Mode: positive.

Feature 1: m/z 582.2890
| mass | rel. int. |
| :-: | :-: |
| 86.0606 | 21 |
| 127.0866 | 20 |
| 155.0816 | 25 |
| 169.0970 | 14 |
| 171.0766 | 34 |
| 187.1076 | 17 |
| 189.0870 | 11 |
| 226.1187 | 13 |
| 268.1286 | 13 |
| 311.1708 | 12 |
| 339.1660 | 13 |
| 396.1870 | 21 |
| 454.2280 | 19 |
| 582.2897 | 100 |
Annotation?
Likely formula C25H39N7O9 ([M+H]+, ion C25H40N7O9+). Class: Polypeptides. Estimated probability 0.92. Retention 121 s.

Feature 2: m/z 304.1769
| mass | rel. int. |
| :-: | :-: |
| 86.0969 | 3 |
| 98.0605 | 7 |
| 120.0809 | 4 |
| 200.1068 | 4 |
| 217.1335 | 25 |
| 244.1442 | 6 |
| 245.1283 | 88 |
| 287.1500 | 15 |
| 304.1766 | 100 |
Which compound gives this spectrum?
The ion is C15H22N5O2+. Estimated probability 1.00. Retention 122 s.

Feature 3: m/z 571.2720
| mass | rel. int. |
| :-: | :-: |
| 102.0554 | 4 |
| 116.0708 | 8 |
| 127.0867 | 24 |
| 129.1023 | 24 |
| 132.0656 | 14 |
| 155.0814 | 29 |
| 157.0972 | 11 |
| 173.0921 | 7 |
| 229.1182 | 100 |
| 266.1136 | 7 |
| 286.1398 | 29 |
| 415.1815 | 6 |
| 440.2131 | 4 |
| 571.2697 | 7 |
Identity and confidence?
Assigned ions: 286.1398 C12H20N3O5+, 229.1182 C10H17N2O4+, 155.0814 C7H11N2O2+. Likely formula C24H38N6O10 ([M+H]+, ion C24H39N6O10+). Estimated probability 0.97. Retention 123 s.

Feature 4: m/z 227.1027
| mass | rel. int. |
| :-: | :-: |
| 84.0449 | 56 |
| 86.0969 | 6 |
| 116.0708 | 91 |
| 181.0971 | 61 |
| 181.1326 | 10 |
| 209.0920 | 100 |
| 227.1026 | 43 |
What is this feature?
Likely formula C10H14N2O4 ([M+H]+, ion C10H15N2O4+). Estimated probability 0.88. Retention 128 s.
Ranked candidates for C10H14N2O4 [M+H]+: PyroGlu-Pro, O=C1CCC(C(=O)N2CCCC2C(=O)O)N1: 36% | CC1=NC(C(=O)N2CCCC2C(=O)O)CO1: 5% | Cyclo(Pro-Glu), O=C(O)CCC1NC(=O)C2CCCN2C1=O: 3% | something else: 56%

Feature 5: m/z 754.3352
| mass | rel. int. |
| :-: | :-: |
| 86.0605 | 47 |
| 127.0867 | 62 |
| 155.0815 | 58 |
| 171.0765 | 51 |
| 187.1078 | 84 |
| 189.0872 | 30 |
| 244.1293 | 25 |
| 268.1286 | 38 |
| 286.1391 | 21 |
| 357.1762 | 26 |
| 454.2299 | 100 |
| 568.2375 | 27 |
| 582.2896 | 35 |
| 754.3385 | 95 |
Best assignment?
Formula only (level 4): C30H51N5O17, [M+H]+. Retention 129 s.

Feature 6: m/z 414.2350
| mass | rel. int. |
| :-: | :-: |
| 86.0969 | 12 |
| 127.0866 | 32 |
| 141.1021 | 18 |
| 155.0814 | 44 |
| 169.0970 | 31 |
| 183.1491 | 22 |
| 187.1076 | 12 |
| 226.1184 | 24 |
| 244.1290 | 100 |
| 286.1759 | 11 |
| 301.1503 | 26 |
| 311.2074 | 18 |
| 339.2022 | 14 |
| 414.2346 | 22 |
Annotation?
Likely formula C18H31N5O6 ([M+H]+, ion C18H32N5O6+). Estimated probability 0.99. Retention 134 s.

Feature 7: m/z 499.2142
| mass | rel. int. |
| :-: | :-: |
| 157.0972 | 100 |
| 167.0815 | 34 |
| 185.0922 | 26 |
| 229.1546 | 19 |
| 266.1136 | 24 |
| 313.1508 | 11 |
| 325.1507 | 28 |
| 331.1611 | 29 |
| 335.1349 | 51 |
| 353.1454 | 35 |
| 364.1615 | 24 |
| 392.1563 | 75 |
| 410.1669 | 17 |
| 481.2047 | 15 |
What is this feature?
Likely formula C20H30N6O9 ([M+H]+, ion C20H31N6O9+). Estimated probability 0.93. Retention 144 s.
Ranked candidates for C20H30N6O9 [M+H]+: CC(NC(=O)CNC(=O)C(CO)NC(=O)C1CCCN1C(=O)CNC(=O)C1CCC(=O)N1)C(=O)O (in silico): 15% | something else: 85%

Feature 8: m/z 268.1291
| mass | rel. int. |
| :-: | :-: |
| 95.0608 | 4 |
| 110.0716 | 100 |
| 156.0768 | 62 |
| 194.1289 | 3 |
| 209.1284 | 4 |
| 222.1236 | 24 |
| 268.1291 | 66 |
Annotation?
Peaks explained: 222.1236 C11H16N3O2+, 156.0768 C6H10N3O2+, 110.0716 C5H8N3+, 95.0608 C5H7N2+. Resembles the [M+H]+ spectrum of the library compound (CCC(=O)NC(Cc1c[nH]cn1)C(=O)O, m/z 212.1030); the precursor differs by +C3H4O. Ion C12H18N3O4+, neutral C12H17N3O4. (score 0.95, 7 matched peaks). Retention 154 s.

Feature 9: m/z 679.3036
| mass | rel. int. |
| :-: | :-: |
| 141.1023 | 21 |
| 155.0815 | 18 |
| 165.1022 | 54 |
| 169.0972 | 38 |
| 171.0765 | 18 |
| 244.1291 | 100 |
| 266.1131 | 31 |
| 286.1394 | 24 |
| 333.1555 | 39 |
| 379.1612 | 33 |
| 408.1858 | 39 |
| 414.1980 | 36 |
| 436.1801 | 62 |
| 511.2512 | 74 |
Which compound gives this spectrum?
Likely formula C29H42N8O11 ([M+H]+, ion C29H43N8O11+). Estimated probability 0.93. Retention 160 s.

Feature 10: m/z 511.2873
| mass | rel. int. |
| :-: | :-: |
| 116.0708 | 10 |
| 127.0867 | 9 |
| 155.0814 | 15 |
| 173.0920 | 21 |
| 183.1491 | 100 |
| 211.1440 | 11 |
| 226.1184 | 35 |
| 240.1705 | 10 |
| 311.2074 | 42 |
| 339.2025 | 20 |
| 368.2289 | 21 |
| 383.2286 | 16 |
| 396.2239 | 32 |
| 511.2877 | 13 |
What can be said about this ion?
Likely formula C23H38N6O7 ([M+H]+, ion C23H39N6O7+). Class: Polypeptides. Estimated probability 0.93. Retention 164 s.

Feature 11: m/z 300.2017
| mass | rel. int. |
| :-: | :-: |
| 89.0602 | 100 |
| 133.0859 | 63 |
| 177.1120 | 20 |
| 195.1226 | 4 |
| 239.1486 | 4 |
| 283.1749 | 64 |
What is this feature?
C12H26O7, seen as [M+NH4]+; assigned to Hexaethylene glycol, OCCOCCOCCOCCOCCOCCO. Estimated probability 0.95. Retention 165 s.
Ranked candidates for C12H26O7 [M+NH4]+: Hexaethylene glycol, OCCOCCOCCOCCOCCOCCO: 95% | something else: 5%

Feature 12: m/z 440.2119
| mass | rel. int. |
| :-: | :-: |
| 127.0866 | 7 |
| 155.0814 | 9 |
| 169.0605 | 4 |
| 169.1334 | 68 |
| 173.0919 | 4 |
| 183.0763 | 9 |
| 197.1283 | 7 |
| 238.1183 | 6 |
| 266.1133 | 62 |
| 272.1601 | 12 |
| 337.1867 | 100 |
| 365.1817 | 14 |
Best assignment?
Fragment formulas: 337.1867 C16H25N4O4+, 266.1133 C12H16N3O4+, 169.1334 C9H17N2O+. Likely formula C19H29N5O7 ([M+H]+, ion C19H30N5O7+). Estimated probability 0.97. Retention 166 s.
Ranked candidates for C19H29N5O7 [M+H]+: CC(C)C(NC(=O)C1CCCN1C(=O)CNC(=O)C1CCC(=O)N1)C(=O)NCC(=O)O (in silico): 22% | something else: 78%

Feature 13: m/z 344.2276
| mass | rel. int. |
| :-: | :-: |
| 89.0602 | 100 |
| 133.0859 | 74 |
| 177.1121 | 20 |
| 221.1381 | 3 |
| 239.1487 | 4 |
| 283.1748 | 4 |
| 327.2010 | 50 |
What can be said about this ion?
Fragments: 133.0859 C6H13O3+, 89.0602 C4H9O2+. C14H30O8, seen as [M+NH4]+; assigned to heptaethylene glycol, OCCOCCOCCOCCOCCOCCOCCO. Estimated probability 0.96. Retention 176 s.
Ranked candidates for C14H30O8 [M+NH4]+: heptaethylene glycol, OCCOCCOCCOCCOCCOCCOCCO: 96% | something else: 4%

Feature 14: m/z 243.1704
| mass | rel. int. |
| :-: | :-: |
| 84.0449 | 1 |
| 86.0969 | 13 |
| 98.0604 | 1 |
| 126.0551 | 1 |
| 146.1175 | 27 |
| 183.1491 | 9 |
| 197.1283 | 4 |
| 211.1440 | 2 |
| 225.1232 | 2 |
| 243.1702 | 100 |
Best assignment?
Fragments: 183.1491 C10H19N2O+, 146.1175 C7H16NO2+, 86.0969 C5H12N+. The ion is C12H23N2O3+. Estimated probability 0.99. Retention 179 s.

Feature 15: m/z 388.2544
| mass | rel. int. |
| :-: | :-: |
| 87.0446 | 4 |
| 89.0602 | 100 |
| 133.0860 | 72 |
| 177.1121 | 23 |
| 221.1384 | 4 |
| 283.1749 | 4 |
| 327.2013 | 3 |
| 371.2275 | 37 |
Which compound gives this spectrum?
Fragment formulas: 371.2275 C16H35O9+, 177.1121 C8H17O4+, 133.0860 C6H13O3+, 89.0602 C4H9O2+. C16H34O9, seen as [M+NH4]+; assigned to Octaethylene glycol, OCCOCCOCCOCCOCCOCCOCCOCCO. Class: Organooxygen compounds. Estimated probability 0.92. Retention 187 s.
Ranked candidates for C16H34O9 [M+NH4]+: Octaethylene glycol, OCCOCCOCCOCCOCCOCCOCCOCCO: 92% | something else: 8%

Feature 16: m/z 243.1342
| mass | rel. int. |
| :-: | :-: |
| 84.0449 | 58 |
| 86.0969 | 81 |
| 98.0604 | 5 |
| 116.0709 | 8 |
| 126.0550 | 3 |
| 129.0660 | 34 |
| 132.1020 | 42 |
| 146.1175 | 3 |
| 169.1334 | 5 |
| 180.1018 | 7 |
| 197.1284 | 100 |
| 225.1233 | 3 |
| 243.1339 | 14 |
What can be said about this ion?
Level 3: related to the [M+H]+ ion of Pyroglutamylvaline, CC(C)C(NC(=O)C1CCC(=O)N1)C(=O)O, with +CH2 (+14.0157 Da). That gives C11H18N2O4 ([M+H]+). Suggests one more CH2 (methylated form or homolog). Treat the relationship as a lead only. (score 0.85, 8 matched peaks). Retention 188 s.

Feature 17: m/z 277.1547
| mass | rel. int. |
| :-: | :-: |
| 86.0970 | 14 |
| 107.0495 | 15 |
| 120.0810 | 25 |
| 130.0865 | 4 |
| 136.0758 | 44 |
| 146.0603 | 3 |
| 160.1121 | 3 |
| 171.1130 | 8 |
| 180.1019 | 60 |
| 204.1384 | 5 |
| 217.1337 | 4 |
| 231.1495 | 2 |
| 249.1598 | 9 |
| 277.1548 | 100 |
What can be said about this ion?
Peaks explained: 249.1598 C14H21N2O2+, 180.1019 C10H14NO2+, 136.0758 C8H10NO+, 120.0810 C8H10N+, 107.0495 C7H7O+, 86.0970 C5H12N+. Best ion formula, uncertain: C15H21N2O3+. Estimated probability 0.68. Retention 198 s.

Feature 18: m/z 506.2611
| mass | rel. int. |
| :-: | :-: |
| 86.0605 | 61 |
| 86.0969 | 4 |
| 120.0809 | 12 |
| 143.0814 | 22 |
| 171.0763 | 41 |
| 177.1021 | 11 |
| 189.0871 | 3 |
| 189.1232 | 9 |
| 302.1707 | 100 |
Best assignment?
Likely formula C24H35N5O7 ([M+H]+, ion C24H36N5O7+). Estimated probability 0.99. Retention 210 s.

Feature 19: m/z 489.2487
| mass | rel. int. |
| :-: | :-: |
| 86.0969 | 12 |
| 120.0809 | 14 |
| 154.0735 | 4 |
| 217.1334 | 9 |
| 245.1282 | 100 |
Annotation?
The ion is C28H33N4O4+. Estimated probability 1.00. Retention 219 s.

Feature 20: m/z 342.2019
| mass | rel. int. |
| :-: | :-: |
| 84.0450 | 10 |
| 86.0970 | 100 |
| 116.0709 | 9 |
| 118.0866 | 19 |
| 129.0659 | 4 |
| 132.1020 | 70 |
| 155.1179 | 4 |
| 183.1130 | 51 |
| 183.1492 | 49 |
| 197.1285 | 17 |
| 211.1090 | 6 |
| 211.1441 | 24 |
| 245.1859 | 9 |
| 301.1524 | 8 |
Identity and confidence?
Main product ions: 183.1492 C10H19N2O+, 183.1130 C9H15N2O2+, 132.1020 C6H14NO2+, 86.0970 C5H12N+. Likely formula C16H27N3O5 ([M+H]+, ion C16H28N3O5+). Estimated probability 0.78. Retention 221 s.
Ranked candidates for C16H27N3O5 [M+H]+: CC(C)CC(NC(=O)C(NC(=O)C1CCC(=O)N1)C(C)C)C(=O)O (in silico): 9% | CCC(C)C(NC(=O)C(NC(=O)C1CCC(=O)N1)C(C)C)C(=O)O (in silico): 4% | something else: 87%

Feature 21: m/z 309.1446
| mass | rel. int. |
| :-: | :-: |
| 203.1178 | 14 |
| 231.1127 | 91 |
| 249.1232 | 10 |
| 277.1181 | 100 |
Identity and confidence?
Peaks explained: 277.1181 C14H17N2O4+, 231.1127 C13H15N2O2+, 203.1178 C12H15N2O+. Likely formula C15H20N2O5 ([M+H]+, ion C15H21N2O5+). Estimated probability 0.77. Retention 222 s.

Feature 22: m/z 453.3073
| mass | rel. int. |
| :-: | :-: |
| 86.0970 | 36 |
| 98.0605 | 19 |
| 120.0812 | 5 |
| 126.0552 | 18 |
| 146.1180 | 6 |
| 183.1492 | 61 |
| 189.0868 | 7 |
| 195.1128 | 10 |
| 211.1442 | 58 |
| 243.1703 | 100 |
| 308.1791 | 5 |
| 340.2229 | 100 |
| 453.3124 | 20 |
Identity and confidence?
Likely formula C23H40N4O5 ([M+H]+, ion C23H41N4O5+). Estimated probability 0.95. Retention 224 s.
Ranked candidates for C23H40N4O5 [M+H]+: CCC(C)C(N)C(=O)N1CCCC1C(=O)N1CCCC1C(=O)NC(CC(C)C)C(=O)OC (in silico): 6% | COC(=O)C(CC(C)C)NC(=O)C1CCCN1C(=O)C1CCCN1C(=O)C(N)CC(C)C (in silico): 4% | something else: 90%

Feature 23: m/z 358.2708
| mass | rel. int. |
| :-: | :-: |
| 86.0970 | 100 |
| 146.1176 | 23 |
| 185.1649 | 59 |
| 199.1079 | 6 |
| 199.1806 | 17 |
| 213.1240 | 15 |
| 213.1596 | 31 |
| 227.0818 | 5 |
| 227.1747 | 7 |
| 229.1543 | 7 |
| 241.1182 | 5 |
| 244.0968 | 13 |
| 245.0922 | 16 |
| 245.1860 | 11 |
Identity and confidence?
Fragments: 213.1596 C11H21N2O2+, 185.1649 C10H21N2O+, 146.1176 C7H16NO2+, 86.0970 C5H12N+. Likely formula C18H35N3O4 ([M+H]+, ion C18H36N3O4+). Class: Polypeptides. Estimated probability 0.90. Retention 230 s.

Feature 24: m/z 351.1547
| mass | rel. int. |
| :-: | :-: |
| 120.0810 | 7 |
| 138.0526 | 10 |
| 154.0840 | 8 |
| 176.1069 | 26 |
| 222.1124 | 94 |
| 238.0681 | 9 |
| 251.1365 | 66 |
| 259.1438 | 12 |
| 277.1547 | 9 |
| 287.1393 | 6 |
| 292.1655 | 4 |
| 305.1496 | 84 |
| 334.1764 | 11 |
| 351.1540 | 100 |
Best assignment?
Peaks explained: 259.1438 C15H19N2O2+, 251.1365 C11H20N2NaO3+, 222.1124 C12H16NO3+, 176.1069 C11H14NO+. Likely formula C15H24N2O6 ([M+Na]+, ion C15H24N2NaO6+). Estimated probability 0.92. Retention 230 s.

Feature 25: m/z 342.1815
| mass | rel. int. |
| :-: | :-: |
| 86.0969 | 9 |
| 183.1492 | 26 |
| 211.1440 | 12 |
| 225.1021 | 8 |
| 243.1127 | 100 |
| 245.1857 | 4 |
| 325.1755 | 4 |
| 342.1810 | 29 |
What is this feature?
Fragments: 243.1127 C14H15N2O2+, 211.1440 C11H19N2O2+, 183.1492 C10H19N2O+. Likely formula C19H23N3O3 ([M+H]+, ion C19H24N3O3+). Estimated probability 0.73. Retention 232 s.

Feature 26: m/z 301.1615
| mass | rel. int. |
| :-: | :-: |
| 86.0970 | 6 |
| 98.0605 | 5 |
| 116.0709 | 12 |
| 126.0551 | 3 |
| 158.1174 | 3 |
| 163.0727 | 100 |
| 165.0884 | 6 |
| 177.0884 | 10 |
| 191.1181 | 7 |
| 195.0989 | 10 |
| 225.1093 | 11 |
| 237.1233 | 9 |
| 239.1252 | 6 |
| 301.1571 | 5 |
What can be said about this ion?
Peaks explained: 225.1093 C8H13N6O2+, 195.0989 C7H11N6O+, 163.0727 C6H7N6+, 116.0709 C5H10NO2+. Likely formula C11H20N6O4 ([M+H]+, ion C11H21N6O4+). Estimated probability 0.91. Retention 234 s.
Ranked candidates: COCNc1nc(N(CO)COC)nc(N(CO)COC)n1 as [M+H-H2O]+: 18% | COCNc1nc(NC(C)=O)nc(N(COC)COC)n1 as [M+H]+: 7% | COCN(CO)c1nc(NCO)nc(N(COC)COC)n1 as [M+H-H2O]+: 6% | COCNc1nc(N(C)COC)nc(N(C=O)COC)n1 as [M+H]+: 4% | something else: 65%

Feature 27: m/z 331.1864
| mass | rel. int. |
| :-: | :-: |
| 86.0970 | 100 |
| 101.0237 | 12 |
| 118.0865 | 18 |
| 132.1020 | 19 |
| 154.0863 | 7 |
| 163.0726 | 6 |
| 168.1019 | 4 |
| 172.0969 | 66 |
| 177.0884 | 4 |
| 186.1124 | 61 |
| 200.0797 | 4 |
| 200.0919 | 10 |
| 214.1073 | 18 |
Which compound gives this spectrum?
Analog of 2-(3-carboxypropanoylamino)-3-methylpentanoic acid (CCC(C)C(NC(=O)CCC(=O)O)C(=O)O); mass difference +99.0684, +C5H9NO. That gives C15H26N2O6 ([M+H]+). The scaffold is a hypothesis. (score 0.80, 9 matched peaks). Retention 236 s.

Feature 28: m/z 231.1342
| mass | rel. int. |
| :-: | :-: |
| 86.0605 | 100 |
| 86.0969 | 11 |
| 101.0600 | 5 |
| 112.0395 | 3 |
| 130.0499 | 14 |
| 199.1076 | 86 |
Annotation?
Likely formula C10H18N2O4 ([M+H]+, ion C10H19N2O4+). Estimated probability 0.91. Retention 236 s.

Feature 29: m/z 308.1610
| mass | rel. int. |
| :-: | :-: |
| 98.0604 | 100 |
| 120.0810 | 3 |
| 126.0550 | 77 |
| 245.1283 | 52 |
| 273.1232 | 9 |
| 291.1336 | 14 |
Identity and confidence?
The ion is C15H22N3O4+. Estimated probability 0.98. Retention 236 s.

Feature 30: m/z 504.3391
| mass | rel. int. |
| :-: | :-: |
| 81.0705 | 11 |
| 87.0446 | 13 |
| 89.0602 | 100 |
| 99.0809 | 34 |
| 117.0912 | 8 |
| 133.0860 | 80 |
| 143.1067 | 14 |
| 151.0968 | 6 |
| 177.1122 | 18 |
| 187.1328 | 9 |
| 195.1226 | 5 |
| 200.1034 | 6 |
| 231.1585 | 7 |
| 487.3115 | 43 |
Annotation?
Likely formula C22H46O11 ([M+NH4]+, ion C22H50NO11+). Estimated probability 0.99. Retention 241 s.

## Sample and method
Organism: Alteromonas
Acquired on: Q Exactive
This injection: extract: PPL SPE, acidified to pH 2; method: native ESI with post-column iron addition; medium: iron-free medium; genotype: wild type
Project: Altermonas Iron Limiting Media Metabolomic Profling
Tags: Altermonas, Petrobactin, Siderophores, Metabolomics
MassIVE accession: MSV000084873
